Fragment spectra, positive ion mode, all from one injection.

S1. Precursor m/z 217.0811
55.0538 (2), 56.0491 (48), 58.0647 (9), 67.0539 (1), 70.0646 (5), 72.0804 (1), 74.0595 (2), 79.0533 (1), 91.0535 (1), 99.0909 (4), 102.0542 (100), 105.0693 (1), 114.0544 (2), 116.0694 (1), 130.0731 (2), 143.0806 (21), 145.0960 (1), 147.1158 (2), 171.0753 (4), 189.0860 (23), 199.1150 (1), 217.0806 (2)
Ion formula C8H13N2O5+; adduct and structure open. Likely class: Carboxylic acids and derivatives. RT = 70 s.
Assigned peaks: 56.0491 C3H6N+ | 58.0647 C3H8N+ | 70.0646 C4H8N+ | 99.0909 C5H11N2+ | 102.0542 C4H8NO2+ | 143.0806 C6H11N2O2+ loss of C2H2O3 | 189.0860 C7H13N2O4+ loss of CO | 217.0806 C8H13N2O5+ precursor

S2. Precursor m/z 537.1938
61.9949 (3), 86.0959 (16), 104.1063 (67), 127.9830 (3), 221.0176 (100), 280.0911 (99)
Ion formula C16H40N2NaO12P2+; adduct and structure open. Likely class: Glycerophospholipids. RT = 63 s.
Assigned peaks: 86.0959 C5H12N+ | 104.1063 C5H14NO+

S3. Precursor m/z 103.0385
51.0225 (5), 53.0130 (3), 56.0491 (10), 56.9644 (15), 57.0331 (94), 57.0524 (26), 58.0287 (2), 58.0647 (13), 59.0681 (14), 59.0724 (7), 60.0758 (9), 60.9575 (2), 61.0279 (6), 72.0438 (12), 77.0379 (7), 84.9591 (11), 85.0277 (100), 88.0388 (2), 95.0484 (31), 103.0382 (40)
Ion formula C4H7O3+; adduct and structure open. Possibly formed in the source. RT = 64 s.
Assigned peaks: 57.0331 C3H5O+ loss of CH2O2 | 61.0279 C2H5O2+ loss of C2H2O | 85.0277 C4H5O2+ loss of H2O | 103.0382 C4H7O3+ precursor

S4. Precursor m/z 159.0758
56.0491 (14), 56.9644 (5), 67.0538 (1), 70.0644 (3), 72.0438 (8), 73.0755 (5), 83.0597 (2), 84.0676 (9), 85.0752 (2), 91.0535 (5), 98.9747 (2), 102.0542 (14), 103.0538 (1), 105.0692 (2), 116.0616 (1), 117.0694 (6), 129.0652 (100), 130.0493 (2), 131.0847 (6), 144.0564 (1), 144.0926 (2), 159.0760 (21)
Ion formula C6H11N2O3+; adduct and structure open. RT = 79 s.
Assigned peaks: 56.0491 C3H6N+ | 72.0438 C3H6NO+ loss of C3H5NO2 | 73.0755 C3H9N2+ loss of C3H2O3 | 102.0542 C4H8NO2+ loss of C2H3NO | 129.0652 C5H9N2O2+ loss of CH2O | 159.0760 C6H11N2O3+ precursor

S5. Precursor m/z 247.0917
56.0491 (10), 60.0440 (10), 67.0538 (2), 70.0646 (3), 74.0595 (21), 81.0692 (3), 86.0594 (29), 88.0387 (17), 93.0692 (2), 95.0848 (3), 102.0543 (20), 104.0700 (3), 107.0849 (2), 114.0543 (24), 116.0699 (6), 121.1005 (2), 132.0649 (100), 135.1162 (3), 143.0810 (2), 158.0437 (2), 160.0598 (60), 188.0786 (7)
Ion formula C9H15N2O6+; adduct and structure open. Likely class: Carboxylic acids and derivatives. RT = 70 s.
Assigned peaks: 56.0491 C3H6N+ | 60.0440 C2H6NO+ | 74.0595 C3H8NO+ | 86.0594 C4H8NO+ | 88.0387 C3H6NO2+ | 102.0543 C4H8NO2+ | 114.0543 C5H8NO2+ | 116.0699 C5H10NO2+ | 132.0649 C5H10NO3+ | 160.0598 C6H10NO4+ loss of C3H5NO2

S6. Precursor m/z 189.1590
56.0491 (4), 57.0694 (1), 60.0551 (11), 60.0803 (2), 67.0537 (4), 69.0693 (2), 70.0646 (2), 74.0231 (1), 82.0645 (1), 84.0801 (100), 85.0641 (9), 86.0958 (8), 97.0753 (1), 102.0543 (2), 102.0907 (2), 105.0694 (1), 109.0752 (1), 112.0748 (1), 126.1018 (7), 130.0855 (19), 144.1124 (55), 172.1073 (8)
Ion formula C9H21N2O2+; adduct and structure open. Likely class: Carboxylic acids and derivatives. RT = 61 s.
Assigned peaks: 56.0491 C3H6N+ | 84.0801 C5H10N+ | 85.0641 C5H9O+ | 86.0958 C5H12N+ | 130.0855 C6H12NO2+ loss of C3H9N

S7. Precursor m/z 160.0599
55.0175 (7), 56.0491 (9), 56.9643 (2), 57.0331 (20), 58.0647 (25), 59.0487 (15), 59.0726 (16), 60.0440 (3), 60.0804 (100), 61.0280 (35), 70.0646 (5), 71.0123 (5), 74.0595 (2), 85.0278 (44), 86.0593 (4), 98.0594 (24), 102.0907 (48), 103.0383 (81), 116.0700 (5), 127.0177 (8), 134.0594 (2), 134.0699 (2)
Ion formula C6H10NO4+; adduct and structure open. Possibly formed in the source. Co-elutes with S5, which gives this ion as a fragment: possibly formed in the source. RT = 72 s.
Assigned peaks: 55.0175 C3H3O+ | 56.0491 C3H6N+ | 57.0331 C3H5O+ | 58.0647 C3H8N+ | 59.0487 C3H7O+ | 60.0804 C3H10N+ loss of C3O4 | 61.0280 C2H5O2+ loss of C4H5NO2 | 70.0646 C4H8N+ loss of C2H2O4 | 71.0123 C3H3O2+ loss of C3H7NO2 | 85.0278 C4H5O2+ loss of C2H5NO2 | 98.0594 C5H8NO+ loss of CH2O3 | 103.0383 C4H7O3+ loss of C2H3NO | 116.0700 C5H10NO2+ loss of CO2

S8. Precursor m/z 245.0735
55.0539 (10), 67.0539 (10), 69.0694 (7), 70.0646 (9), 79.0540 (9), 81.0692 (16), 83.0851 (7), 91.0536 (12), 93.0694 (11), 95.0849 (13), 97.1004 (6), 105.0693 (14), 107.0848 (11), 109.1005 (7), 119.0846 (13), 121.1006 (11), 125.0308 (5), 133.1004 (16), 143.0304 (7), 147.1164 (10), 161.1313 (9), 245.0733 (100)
Ion formula C7H14N2NaO6+; adduct and structure open. Another ion of the same compound would help confirm this. RT = 66 s.
Assigned peaks: 55.0539 C4H7+ | 67.0539 C5H7+ | 69.0694 C5H9+ | 70.0646 C4H8N+ | 79.0540 C6H7+ | 81.0692 C6H9+ | 83.0851 C6H11+ | 91.0536 C7H7+ | 93.0694 C7H9+ | 95.0849 C7H11+ | 125.0308 C3H6N2NaO2+ | 143.0304 C4H8NaO4+ | 245.0733 C7H14N2NaO6+ precursor

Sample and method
Source: Homo sapiens
Mass spectrometer: Orbitrap Fusion Lumos
Method: C18 HSS T3, positive mode
Extract: cold ethanol protein precipitation
Group: suite 3 material C
Material: plasma (NIST RM 8231 suite)
Data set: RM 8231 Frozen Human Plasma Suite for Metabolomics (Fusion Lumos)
